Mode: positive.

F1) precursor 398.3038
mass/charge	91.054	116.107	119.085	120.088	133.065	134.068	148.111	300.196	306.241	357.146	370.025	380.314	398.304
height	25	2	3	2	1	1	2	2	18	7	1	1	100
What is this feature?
The ion is C26H40NO2+. Likely class: Benzene and substituted derivatives. Confidence 0.99. Retention 4.9 min.
Peak assignments: 398.304: C26H40NO2+ (precursor); 306.241: C19H32NO2+; 300.196: C19H26NO2+; 148.111: C10H14N+; 119.085: C9H11+; 116.107: C6H14NO+; 91.054: C7H7+

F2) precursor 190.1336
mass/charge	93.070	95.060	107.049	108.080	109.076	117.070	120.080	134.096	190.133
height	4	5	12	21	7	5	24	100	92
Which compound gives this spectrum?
The ion is C11H16N3+. Confidence 0.94. Retention 1.8 min.
Peak assignments: 190.133: C11H16N3+ (precursor); 134.096: C9H12N+; 120.080: C8H10N+; 117.070: C9H9+; 109.076: C6H9N2+; 108.080: C7H10N+; 95.060: C5H7N2+; 93.070: C7H9+

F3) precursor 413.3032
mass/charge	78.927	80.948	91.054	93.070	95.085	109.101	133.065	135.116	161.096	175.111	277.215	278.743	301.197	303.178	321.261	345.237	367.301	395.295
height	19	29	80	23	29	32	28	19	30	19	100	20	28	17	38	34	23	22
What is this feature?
The ion is C27H41O3+. Confidence 0.98. Retention 6.0 min.
Peak assignments: 277.215: C18H29O2+; 175.111: C12H15O+; 161.096: C11H13O+; 135.116: C10H15+; 133.065: C9H9O+; 109.101: C8H13+; 95.085: C7H11+; 93.070: C7H9+; 91.054: C7H7+

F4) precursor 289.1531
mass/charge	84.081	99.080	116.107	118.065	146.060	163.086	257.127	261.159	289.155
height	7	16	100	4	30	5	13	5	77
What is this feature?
The ion is C16H21N2O3+. Confidence 0.99. Retention 2.8 min.
Peak assignments: 289.155: C16H21N2O3+ (precursor); 261.159: C15H21N2O2+; 257.127: C15H17N2O2+; 163.086: C9H11N2O+; 146.060: C9H8NO+; 116.107: C6H14NO+; 99.080: C6H11O+; 84.081: C5H10N+

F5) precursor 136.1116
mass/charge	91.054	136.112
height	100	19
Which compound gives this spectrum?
The ion is C9H14N+. Likely class: Benzene and substituted derivatives. Confidence 1.00. Retention 4.1 min.
Peak assignments: 136.112: C9H14N+ (precursor); 91.054: C7H7+

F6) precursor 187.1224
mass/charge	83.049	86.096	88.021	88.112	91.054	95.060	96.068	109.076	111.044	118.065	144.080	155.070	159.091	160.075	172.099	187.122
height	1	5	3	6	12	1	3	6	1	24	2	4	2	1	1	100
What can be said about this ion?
The ion is C12H15N2+. Confidence 0.99. Retention 2.1 min.
Peak assignments: 187.122: C12H15N2+ (precursor); 159.091: C10H11N2+; 144.080: C10H10N+; 118.065: C8H8N+; 109.076: C6H9N2+; 91.054: C7H7+

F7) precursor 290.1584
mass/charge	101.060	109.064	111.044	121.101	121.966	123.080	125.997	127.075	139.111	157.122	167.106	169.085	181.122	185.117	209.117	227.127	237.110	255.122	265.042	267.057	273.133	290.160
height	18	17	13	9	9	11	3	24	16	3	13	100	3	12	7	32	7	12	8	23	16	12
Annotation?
The ion is C13H24NO6+. Confidence 0.99. Retention 7.2 min.
Peak assignments: 290.160: C13H24NO6+ (precursor); 273.133: C13H21O6+; 255.122: C13H19O5+; 227.127: C12H19O4+; 209.117: C12H17O3+; 185.117: C10H17O3+; 169.085: C9H13O3+; 167.106: C10H15O2+; 139.111: C9H15O+; 127.075: C7H11O2+; 123.080: C8H11O+; 121.101: C9H13+; 111.044: C6H7O2+; 109.064: C7H9O+; 101.060: C5H9O2+

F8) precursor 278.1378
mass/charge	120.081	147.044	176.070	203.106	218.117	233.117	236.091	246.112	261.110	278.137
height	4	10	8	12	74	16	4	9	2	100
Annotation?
The ion is C15H20NO4+. Confidence 1.00. Retention 3.1 min.
Peak assignments: 278.137: C15H20NO4+ (precursor); 246.112: C14H16NO3+; 236.091: C12H14NO4+; 233.117: C14H17O3+; 218.117: C13H16NO2+; 203.106: C13H15O2+; 176.070: C10H10NO2+; 147.044: C9H7O2+; 120.081: C8H10N+

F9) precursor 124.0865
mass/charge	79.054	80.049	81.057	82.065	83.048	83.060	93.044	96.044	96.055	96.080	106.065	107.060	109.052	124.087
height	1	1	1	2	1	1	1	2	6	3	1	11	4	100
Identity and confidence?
C6H10N3+; most likely C6H9N3 as [M+H]+. No structure assigned. Confidence 0.94. Retention 0.4 min.
Peak assignments: 124.087: C6H10N3+ (precursor); 107.060: C6H7N2+; 96.055: C4H6N3+; 93.044: C5H5N2+; 83.060: C4H7N2+; 82.065: C5H8N+; 80.049: C5H6N+

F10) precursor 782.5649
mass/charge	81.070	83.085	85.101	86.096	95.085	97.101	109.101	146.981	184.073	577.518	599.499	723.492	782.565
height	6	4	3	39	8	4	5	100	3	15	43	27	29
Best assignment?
[M+Na]+ of PC 34:1, C42H82NO8P. Confidence 0.92. Retention 6.7 min.
Peak assignments: 782.565: C42H82NNaO8P+ (precursor); 723.492: C39H73NaO8P+; 599.499: C37H68NaO4+; 577.518: C37H69O4+; 146.981: C2H5NaO4P+; 109.101: C8H13+; 95.085: C7H11+; 86.096: C5H12N+; 83.085: C6H11+; 81.070: C6H9+

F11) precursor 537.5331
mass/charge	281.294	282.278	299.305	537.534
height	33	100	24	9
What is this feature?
The ion is C34H69N2O2+. Likely class: Fatty Acyls. Confidence 1.00. Retention 9.2 min.
Peak assignments: 537.534: C34H69N2O2+ (precursor); 299.305: C18H39N2O+; 282.278: C18H36NO+; 281.294: C18H37N2+

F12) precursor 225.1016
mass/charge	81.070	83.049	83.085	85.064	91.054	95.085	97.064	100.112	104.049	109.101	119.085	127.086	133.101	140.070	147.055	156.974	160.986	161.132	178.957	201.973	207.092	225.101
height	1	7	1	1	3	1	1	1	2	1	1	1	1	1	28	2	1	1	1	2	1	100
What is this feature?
Best ion formula, uncertain: C14H13N2O+. Confidence 0.82. Retention 3.3 min.
Peak assignments: 225.101: C14H13N2O+ (precursor); 147.055: C8H7N2O+; 104.049: C7H6N+; 97.064: C6H9O+; 91.054: C7H7+; 83.049: C5H7O+

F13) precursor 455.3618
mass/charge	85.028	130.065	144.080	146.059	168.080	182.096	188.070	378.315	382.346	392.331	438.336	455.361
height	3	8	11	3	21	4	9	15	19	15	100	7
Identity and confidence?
C29H47N2O2+; most likely C29H46N2O2 as [M+H]+. No structure assigned. Confidence 0.96. Retention 6.2 min.
Peak assignments: 455.361: C29H47N2O2+ (precursor); 438.336: C29H44NO2+; 392.331: C28H42N+; 382.346: C27H44N+; 378.315: C27H40N+; 188.070: C11H10NO2+; 168.080: C12H10N+; 144.080: C10H10N+; 130.065: C9H8N+
Structure candidates for C29H46N2O2 [M+H]+, most likely first: 20% CCCCCCCCCCCCCCCCCC1NC(C(=O)O)Cc2c1[nH]c1ccccc21 (in silico); 80% not listed

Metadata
Sample origin: Homo sapiens
MS platform: Q Exactive
Method: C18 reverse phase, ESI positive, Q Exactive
Extract: methanol-water (1:1)
Material: tooth powder
Clinical group: no disease reported
Dataset: phase2 1000 teeth
MassIVE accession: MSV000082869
